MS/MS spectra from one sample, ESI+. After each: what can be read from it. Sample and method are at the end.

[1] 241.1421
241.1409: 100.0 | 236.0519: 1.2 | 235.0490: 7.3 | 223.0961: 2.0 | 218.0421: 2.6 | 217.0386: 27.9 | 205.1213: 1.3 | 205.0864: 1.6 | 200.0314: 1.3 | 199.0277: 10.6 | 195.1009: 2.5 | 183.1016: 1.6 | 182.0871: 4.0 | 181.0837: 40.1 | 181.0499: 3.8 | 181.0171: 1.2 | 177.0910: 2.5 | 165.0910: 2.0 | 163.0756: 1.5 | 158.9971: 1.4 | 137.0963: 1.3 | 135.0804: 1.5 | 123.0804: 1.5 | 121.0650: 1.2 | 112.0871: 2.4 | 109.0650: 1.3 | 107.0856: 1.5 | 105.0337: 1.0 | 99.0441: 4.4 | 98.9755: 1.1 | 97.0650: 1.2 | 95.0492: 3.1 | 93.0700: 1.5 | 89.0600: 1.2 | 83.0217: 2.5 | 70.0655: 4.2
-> Not annotated. RT = 1.6 min

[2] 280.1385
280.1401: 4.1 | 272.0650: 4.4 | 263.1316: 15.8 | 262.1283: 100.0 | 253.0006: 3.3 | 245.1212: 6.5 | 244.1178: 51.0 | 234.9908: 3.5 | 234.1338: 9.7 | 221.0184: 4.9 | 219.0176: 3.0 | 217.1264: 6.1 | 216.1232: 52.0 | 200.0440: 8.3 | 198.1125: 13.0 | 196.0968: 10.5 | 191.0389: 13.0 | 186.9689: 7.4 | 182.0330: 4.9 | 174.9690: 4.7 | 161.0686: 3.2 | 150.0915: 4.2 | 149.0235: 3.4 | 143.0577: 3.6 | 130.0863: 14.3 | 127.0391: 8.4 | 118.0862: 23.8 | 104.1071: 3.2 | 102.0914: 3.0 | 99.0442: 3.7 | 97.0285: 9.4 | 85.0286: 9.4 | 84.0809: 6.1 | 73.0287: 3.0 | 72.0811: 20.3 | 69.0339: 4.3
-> Ion C11H22NO7+, likely [M+H]+ of C11H21NO7; structure open. Class: Carboxylic acids and derivatives. Estimated probability 0.98. RT = 0.4 min.
Chance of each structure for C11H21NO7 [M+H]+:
  N-(1-Deoxy-1-fructosyl)valine, CC(C)C(NCC1(O)OC(CO)C(O)C1O)C(=O)O, p=0.16
  CC(C)C(NCC(=O)C(O)C(O)C(O)CO)C(=O)O, p=0.08
  N-(1-deoxy-fructopyranos-1-yl)-valine betaine, CC(C)C(NCC1(O)OCC(O)C(O)C1O)C(=O)O, p=0.07
  not listed, p=0.69
Peaks:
  280.1401: C11H22NO7+ precursor
  262.1283: C11H20NO6+
  244.1178: C11H18NO5+
  234.1338: C10H20NO5+
  216.1232: C10H18NO4+
  198.1125: C10H16NO3+
  196.0968: C10H14NO3+
  150.0915: C9H12NO+
  130.0863: C6H12NO2+
  127.0391: C6H7O3+
  118.0862: C5H12NO2+
  97.0285: C5H5O2+
  85.0286: C4H5O2+
  84.0809: C5H10N+
  72.0811: C4H10N+
  69.0339: C4H5O+

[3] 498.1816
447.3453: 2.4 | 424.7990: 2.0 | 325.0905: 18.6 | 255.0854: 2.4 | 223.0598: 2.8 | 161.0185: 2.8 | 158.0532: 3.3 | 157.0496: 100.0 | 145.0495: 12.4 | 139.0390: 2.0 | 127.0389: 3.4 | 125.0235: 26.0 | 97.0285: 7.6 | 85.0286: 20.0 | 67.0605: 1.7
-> Ion C19H32NO14+, likely [M+NH4]+ of C19H28O14; structure open. Estimated probability 0.98. RT = 0.5 min.
Chance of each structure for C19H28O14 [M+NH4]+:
  COc1cc(OC2OC(COC3OC(CO)C(O)C(O)C3O)C(O)C(O)C2O)cc(O)c1O (in silico), p=0.09
  COc1c(O)cc(OC2OC(COC3OC(CO)C(O)C(O)C3O)C(O)C(O)C2O)cc1O (in silico), p=0.04
  not listed, p=0.87
Peaks:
  157.0496: C7H9O4+
  145.0495: C6H9O4+
  125.0235: C6H5O3+
  97.0285: C5H5O2+
  85.0286: C4H5O2+

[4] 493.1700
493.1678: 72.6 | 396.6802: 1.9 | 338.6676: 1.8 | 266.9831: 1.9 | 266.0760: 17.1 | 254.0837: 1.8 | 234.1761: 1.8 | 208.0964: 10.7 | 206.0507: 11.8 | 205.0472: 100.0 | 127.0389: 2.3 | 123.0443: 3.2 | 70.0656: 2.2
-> Ion C22H30NaO11+, likely [M+Na]+ of C22H30O11; structure open. Estimated probability 0.93. RT = 1.6 min.
Chance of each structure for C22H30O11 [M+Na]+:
  COc1cc(C(O)C(CO)Oc2c(OC)cc(C(O)C(O)CO)cc2OC)cc(OC)c1O (in silico), p=0.18
  not listed, p=0.82
Peaks:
  493.1678: C22H30NaO11+ precursor
  266.0760: C11H15NaO6+•
  205.0472: C9H10NaO4+

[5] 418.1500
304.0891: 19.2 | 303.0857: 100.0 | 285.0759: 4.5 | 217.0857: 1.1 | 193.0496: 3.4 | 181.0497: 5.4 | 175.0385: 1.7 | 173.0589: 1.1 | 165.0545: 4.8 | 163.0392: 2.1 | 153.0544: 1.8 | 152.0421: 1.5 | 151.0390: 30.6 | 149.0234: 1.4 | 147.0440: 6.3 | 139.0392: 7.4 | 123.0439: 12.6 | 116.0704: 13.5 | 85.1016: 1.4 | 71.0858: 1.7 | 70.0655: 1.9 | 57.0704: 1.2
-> Ion C21H24NO8+, likely [M+H]+ of C21H23NO8; structure open. Class: Flavonoids. Estimated probability 0.98. RT = 1.5 min.
Chance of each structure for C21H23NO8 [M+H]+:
  O=C(O)C1CCCN1Cc1c(O)cc(O)c2c1OC(c1ccc(O)c(O)c1)C(O)C2 (in silico), p=0.17
  not listed, p=0.83
Peaks:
  303.0857: C16H15O6+
  285.0759: C16H13O5+
  181.0497: C9H9O4+
  165.0545: C9H9O3+
  151.0390: C8H7O3+
  147.0440: C9H7O2+
  139.0392: C7H7O3+
  123.0439: C7H7O2+
  116.0704: C5H10NO2+

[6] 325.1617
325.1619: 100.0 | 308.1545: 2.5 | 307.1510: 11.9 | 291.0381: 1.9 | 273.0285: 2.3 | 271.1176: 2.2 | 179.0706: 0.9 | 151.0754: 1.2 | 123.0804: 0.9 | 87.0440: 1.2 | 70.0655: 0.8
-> Ion C15H26NaO6+, likely [M+Na]+ of C15H26O6; structure open. Estimated probability 0.98. RT = 1.7 min.
Peaks:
  325.1619: C15H26NaO6+ precursor
  307.1510: C15H24NaO5+
  151.0754: C9H11O2+
  123.0804: C8H11O+
  87.0440: C4H7O2+

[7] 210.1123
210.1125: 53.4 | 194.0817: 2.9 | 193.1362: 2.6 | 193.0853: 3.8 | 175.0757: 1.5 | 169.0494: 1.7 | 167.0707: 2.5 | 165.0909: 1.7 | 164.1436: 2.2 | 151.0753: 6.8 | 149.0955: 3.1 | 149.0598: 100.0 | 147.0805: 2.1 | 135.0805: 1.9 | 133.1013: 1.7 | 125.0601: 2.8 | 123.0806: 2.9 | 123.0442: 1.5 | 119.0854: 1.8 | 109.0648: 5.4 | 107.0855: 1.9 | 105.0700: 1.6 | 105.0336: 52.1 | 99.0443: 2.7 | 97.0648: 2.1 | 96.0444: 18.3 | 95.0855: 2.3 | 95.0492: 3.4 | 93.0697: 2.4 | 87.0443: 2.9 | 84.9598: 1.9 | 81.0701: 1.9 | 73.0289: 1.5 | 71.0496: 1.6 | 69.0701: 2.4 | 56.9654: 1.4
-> The ion is C11H16NO3+. Class: Benzene and substituted derivatives. Estimated probability 1.00. RT = 1.4 min.
Chance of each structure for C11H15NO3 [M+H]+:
  N,N-bis(2-hydroxyethyl)benzamide, O=C(c1ccccc1)N(CCO)CCO, p=0.28
  not listed, p=0.72
Peaks:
  210.1125: C11H16NO3+ precursor
  151.0753: C9H11O2+
  149.0598: C9H9O2+
  109.0648: C7H9O+
  105.0336: C7H5O+
  96.0444: C5H6NO+

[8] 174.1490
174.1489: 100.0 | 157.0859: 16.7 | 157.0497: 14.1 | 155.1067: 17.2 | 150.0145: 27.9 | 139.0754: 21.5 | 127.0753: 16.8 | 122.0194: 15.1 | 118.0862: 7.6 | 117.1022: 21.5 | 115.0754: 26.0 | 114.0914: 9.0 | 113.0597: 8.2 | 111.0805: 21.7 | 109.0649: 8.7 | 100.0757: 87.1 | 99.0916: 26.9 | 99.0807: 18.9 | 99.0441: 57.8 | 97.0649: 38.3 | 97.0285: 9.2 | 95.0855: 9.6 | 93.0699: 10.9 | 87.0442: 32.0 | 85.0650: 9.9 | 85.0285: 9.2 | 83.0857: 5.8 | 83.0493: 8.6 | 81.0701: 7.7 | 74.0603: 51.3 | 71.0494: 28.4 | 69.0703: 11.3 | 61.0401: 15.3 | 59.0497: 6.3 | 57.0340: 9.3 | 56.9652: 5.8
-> The ion is C9H20NO2+. Estimated probability 1.00. RT = 0.6 min.
Peaks:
  174.1489: C9H20NO2+ precursor
  115.0754: C6H11O2+
  111.0805: C7H11O+
  99.0807: C6H11O+
  97.0649: C6H9O+
  95.0855: C7H11+
  93.0699: C7H9+
  87.0442: C4H7O2+
  85.0650: C5H9O+
  85.0285: C4H5O2+
  83.0857: C6H11+
  83.0493: C5H7O+
  81.0701: C6H9+
  71.0494: C4H7O+
  69.0703: C5H9+
  59.0497: C3H7O+
  57.0340: C3H5O+

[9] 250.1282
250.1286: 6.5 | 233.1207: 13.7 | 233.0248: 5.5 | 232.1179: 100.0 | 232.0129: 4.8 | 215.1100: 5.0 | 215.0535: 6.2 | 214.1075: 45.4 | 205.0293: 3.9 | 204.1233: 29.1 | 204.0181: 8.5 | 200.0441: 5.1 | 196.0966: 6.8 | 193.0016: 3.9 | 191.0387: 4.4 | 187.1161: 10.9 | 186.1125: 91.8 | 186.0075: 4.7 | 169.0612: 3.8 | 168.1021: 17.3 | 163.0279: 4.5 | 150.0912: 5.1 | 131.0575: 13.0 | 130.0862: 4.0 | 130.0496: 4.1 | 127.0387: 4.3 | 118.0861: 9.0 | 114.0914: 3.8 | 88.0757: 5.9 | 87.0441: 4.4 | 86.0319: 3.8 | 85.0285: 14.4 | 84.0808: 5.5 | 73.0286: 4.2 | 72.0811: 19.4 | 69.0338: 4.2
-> Ion C10H20NO6+, likely [M+H]+ of C10H19NO6; structure open. Class: Carboxylic acids and derivatives. Estimated probability 0.97. RT = 0.4 min.
Chance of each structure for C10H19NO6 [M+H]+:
  CC(C)C(NCC1(O)OCC(O)C1O)C(=O)O (in silico), p=0.14
  CC(C)C(NCC(=O)C(O)C(O)CO)C(=O)O, p=0.13
  O=C(O)CCCCNCC1(O)OCC(O)C1O, p=0.04
  not listed, p=0.69
Peaks:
  250.1286: C10H20NO6+ precursor
  232.1179: C10H18NO5+
  214.1075: C10H16NO4+
  204.1233: C9H18NO4+
  196.0966: C10H14NO3+
  186.1125: C9H16NO3+
  168.1021: C9H14NO2+
  150.0912: C9H12NO+
  130.0496: C5H8NO3+
  127.0387: C6H7O3+
  118.0861: C5H12NO2+
  88.0757: C4H10NO+
  87.0441: C4H7O2+
  85.0285: C4H5O2+
  84.0808: C5H10N+
  73.0286: C3H5O2+
  72.0811: C4H10N+
  69.0338: C4H5O+

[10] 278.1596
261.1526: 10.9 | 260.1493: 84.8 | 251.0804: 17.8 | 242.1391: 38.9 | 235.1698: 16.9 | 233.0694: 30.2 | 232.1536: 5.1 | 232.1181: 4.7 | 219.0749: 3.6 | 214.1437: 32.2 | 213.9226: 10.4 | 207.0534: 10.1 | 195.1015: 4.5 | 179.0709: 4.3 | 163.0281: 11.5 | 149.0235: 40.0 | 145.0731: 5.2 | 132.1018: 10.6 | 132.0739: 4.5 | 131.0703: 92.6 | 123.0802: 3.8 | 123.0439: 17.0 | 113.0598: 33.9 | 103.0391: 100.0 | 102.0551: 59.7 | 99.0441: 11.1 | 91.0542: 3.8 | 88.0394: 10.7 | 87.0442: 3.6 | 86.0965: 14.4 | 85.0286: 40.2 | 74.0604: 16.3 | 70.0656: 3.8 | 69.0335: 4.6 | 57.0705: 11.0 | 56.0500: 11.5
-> Level 3: CAR 5:0;O2 | C12H23NO6 | [M+H]+. RT = 0.5 min.
Peaks:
  260.1493: C12H22NO5+
  242.1391: C12H20NO4+
  232.1536: C11H22NO4+
  232.1181: C10H18NO5+
  214.1437: C11H20NO3+
  195.1015: C11H15O3+
  179.0709: C10H11O3+
  149.0235: C8H5O3+
  132.1018: C6H14NO2+
  131.0703: C6H11O3+
  123.0439: C7H7O2+
  113.0598: C6H9O2+
  103.0391: C4H7O3+
  102.0551: C4H8NO2+
  99.0441: C5H7O2+
  88.0394: C3H6NO2+
  86.0965: C5H12N+
  85.0286: C4H5O2+
  74.0604: C3H8NO+
  69.0335: C4H5O+
  57.0705: C4H9+
  56.0500: C3H6N+

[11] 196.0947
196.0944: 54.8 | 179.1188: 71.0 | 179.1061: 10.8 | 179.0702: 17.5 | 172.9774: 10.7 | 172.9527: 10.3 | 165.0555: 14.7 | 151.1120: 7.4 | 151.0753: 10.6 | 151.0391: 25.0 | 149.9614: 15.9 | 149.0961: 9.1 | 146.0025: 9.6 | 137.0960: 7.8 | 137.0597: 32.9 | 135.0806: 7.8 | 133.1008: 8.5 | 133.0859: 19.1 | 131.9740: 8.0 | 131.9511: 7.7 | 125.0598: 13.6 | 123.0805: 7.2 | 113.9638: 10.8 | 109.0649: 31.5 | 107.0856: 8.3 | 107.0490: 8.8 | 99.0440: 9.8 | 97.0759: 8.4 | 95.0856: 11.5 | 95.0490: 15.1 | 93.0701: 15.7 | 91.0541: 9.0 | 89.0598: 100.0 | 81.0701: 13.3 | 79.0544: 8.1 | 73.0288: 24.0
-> The ion is C8H15NNaO3+. This ion alone may not settle the call. Estimated probability 0.92. RT = 0.9 min.
Peaks:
  196.0944: C8H15NNaO3+ precursor
  137.0597: C8H9O2+
  133.0859: C6H13O3+
  125.0598: C7H9O2+
  123.0805: C8H11O+
  109.0649: C7H9O+
  107.0856: C8H11+
  107.0490: C7H7O+
  99.0440: C5H7O2+
  95.0856: C7H11+
  95.0490: C6H7O+
  93.0701: C7H9+
  91.0541: C7H7+
  89.0598: C4H9O2+
  81.0701: C6H9+
  79.0544: C6H7+
  73.0288: C3H5O2+

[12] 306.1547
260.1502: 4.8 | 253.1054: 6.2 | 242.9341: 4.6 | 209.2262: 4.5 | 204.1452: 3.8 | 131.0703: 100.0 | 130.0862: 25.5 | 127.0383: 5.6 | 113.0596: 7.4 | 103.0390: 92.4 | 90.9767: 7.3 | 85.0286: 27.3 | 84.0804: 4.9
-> Ion formula probably C13H24NO7+. Estimated probability 0.51. RT = 1.1 min.
Peaks:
  260.1502: C12H22NO5+
  131.0703: C6H11O3+
  130.0862: C6H12NO2+
  127.0383: C6H7O3+
  113.0596: C6H9O2+
  103.0390: C4H7O3+
  85.0286: C4H5O2+
  84.0804: C5H10N+

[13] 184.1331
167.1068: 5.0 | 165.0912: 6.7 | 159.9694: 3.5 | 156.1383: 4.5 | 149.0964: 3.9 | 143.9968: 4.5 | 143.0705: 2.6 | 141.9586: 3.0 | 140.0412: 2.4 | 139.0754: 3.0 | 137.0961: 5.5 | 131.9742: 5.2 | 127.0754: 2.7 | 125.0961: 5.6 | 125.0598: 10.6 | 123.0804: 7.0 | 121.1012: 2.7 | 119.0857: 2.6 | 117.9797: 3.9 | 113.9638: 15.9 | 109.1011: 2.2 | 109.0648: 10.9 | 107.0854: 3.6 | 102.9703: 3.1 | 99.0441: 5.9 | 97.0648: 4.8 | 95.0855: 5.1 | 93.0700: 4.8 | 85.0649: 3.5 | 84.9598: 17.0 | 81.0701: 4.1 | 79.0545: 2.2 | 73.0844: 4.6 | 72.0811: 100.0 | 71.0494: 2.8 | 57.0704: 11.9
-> The ion is C10H18NO2+. Estimated probability 1.00. RT = 1.8 min.
Peaks:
  167.1068: C10H15O2+
  156.1383: C9H18NO+
  137.0961: C9H13O+
  125.0961: C8H13O+
  125.0598: C7H9O2+
  123.0804: C8H11O+
  109.0648: C7H9O+
  99.0441: C5H7O2+
  97.0648: C6H9O+
  95.0855: C7H11+
  93.0700: C7H9+
  81.0701: C6H9+
  72.0811: C4H10N+
  57.0704: C4H9+

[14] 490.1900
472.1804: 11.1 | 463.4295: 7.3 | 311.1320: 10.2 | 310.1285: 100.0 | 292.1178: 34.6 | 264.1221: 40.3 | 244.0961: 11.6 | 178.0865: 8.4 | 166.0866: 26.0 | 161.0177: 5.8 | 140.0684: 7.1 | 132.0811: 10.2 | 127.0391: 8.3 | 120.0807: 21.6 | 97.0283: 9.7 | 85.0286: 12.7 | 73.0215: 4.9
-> Ion C21H32NO12+, likely [M+H]+ of C21H31NO12; structure open. Class: Carboxylic acids and derivatives. Estimated probability 0.97. RT = 0.5 min.
Chance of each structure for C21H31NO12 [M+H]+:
  O=C(O)C(Cc1ccccc1)NCC1(O)OCC(O)C(OC2OC(CO)C(O)C(O)C2O)C1O, p=0.24
  O=C(O)C(Cc1ccccc1)NCC1(O)OC(CO)C(OC2OC(CO)C(O)C(O)C2O)C1O (in silico), p=0.06
  not listed, p=0.70
Peaks:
  472.1804: C21H30NO11+
  310.1285: C15H20NO6+
  292.1178: C15H18NO5+
  264.1221: C14H18NO4+
  244.0961: C14H14NO3+
  178.0865: C10H12NO2+
  166.0866: C9H12NO2+
  132.0811: C9H10N+
  127.0391: C6H7O3+
  120.0807: C8H10N+
  97.0283: C5H5O2+
  85.0286: C4H5O2+

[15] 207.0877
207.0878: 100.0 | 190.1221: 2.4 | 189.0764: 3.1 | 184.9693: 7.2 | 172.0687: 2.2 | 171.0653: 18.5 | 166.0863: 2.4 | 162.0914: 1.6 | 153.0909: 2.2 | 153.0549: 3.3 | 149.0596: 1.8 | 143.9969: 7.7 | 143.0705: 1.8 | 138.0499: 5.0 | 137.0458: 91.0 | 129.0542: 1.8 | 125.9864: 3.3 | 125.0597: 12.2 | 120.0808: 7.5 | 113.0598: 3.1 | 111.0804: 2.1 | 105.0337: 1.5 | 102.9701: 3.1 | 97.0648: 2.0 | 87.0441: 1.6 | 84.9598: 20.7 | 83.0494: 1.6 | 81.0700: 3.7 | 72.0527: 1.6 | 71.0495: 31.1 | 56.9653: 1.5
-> Ion C9H11N4O2+, likely [M+H]+ of C9H10N4O2; structure open. Estimated probability 0.94. RT = 0.6 min.
Peaks:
  207.0878: C9H11N4O2+ precursor
  137.0458: C5H5N4O+
  125.0597: C7H9O2+
  120.0808: C8H10N+
  81.0700: C6H9+
  71.0495: C4H7O+

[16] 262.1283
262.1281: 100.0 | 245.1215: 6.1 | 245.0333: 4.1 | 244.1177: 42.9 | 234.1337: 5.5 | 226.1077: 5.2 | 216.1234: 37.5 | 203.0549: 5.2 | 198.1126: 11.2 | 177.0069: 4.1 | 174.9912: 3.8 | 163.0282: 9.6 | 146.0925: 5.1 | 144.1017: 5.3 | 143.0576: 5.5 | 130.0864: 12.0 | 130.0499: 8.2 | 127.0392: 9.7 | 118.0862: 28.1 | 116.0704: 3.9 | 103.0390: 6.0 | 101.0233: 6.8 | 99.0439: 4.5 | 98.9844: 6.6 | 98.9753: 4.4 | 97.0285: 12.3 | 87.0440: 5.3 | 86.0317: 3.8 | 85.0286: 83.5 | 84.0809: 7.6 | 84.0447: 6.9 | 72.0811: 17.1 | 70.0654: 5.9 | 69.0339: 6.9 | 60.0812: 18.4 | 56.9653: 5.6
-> Lipid: CAR 4:1;O2 (C11H19NO6, [M+H]+). RT = 0.4 min.
Peaks:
  262.1281: C11H20NO6+ precursor
  244.1177: C11H18NO5+
  234.1337: C10H20NO5+
  226.1077: C11H16NO4+
  216.1234: C10H18NO4+
  203.0549: C8H11O6+
  198.1126: C10H16NO3+
  144.1017: C7H14NO2+
  130.0864: C6H12NO2+
  130.0499: C5H8NO3+
  127.0392: C6H7O3+
  118.0862: C5H12NO2+
  116.0704: C5H10NO2+
  103.0390: C4H7O3+
  101.0233: C4H5O3+
  99.0439: C5H7O2+
  97.0285: C5H5O2+
  87.0440: C4H7O2+
  85.0286: C4H5O2+
  84.0809: C5H10N+
  84.0447: C4H6NO+
  72.0811: C4H10N+
  70.0654: C4H8N+
  69.0339: C4H5O+
  60.0812: C3H10N+

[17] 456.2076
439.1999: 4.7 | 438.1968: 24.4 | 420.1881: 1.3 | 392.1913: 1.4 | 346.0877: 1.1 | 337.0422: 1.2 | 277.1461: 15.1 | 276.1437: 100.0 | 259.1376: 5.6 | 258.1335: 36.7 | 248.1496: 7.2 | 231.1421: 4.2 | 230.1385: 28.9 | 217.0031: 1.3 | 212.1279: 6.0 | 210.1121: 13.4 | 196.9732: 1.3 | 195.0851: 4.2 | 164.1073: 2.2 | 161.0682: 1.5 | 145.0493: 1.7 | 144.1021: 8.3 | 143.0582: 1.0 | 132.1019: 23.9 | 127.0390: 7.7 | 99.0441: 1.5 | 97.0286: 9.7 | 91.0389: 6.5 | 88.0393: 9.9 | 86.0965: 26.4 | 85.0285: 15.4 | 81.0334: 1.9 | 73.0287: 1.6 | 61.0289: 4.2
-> Ion C18H34NO12+, likely [M+H]+ of C18H33NO12; structure open. Estimated probability 0.98. RT = 0.4 min.
Chance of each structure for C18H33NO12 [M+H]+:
  CC(C)CC(NCC1(O)OCC(O)C(OC2OC(CO)C(O)C(O)C2O)C1O)C(=O)O, p=0.23
  CC(C)CC(NCC1(O)OC(CO)C(OC2OC(CO)C(O)C(O)C2O)C1O)C(=O)O, p=0.13
  not listed, p=0.64
Peaks:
  438.1968: C18H32NO11+
  276.1437: C12H22NO6+
  258.1335: C12H20NO5+
  248.1496: C11H22NO5+
  230.1385: C11H20NO4+
  212.1279: C11H18NO3+
  210.1121: C11H16NO3+
  144.1021: C7H14NO2+
  132.1019: C6H14NO2+
  127.0390: C6H7O3+
  97.0286: C5H5O2+
  91.0389: C3H7O3+
  88.0393: C3H6NO2+
  86.0965: C5H12N+
  85.0285: C4H5O2+
  61.0289: C2H5O2+

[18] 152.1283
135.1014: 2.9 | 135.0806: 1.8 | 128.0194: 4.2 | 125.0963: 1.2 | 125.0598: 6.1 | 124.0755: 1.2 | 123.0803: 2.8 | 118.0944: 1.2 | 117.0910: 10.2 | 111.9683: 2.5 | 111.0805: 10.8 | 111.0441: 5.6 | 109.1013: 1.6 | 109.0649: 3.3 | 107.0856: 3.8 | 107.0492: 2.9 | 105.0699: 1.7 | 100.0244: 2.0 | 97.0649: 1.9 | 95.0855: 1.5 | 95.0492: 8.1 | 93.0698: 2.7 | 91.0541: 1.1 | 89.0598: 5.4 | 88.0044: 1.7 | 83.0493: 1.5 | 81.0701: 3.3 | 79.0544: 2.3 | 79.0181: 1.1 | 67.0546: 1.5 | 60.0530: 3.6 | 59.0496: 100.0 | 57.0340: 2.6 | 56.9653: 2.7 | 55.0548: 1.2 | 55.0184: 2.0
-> Ion C6H18NO3+, likely [M+NH4]+ of C6H14O3; structure open. Class: Organooxygen compounds. Estimated probability 0.99. RT = 0.7 min.
Peaks:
  117.0910: C6H13O2+
  89.0598: C4H9O2+
  59.0496: C3H7O+

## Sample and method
Sample origin: Homo sapiens
Instrument: Q Exactive
Time: day 6
Extract: ethanol-water (9:1)
Method: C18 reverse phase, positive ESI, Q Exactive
Material: oral cavity swab
MassIVE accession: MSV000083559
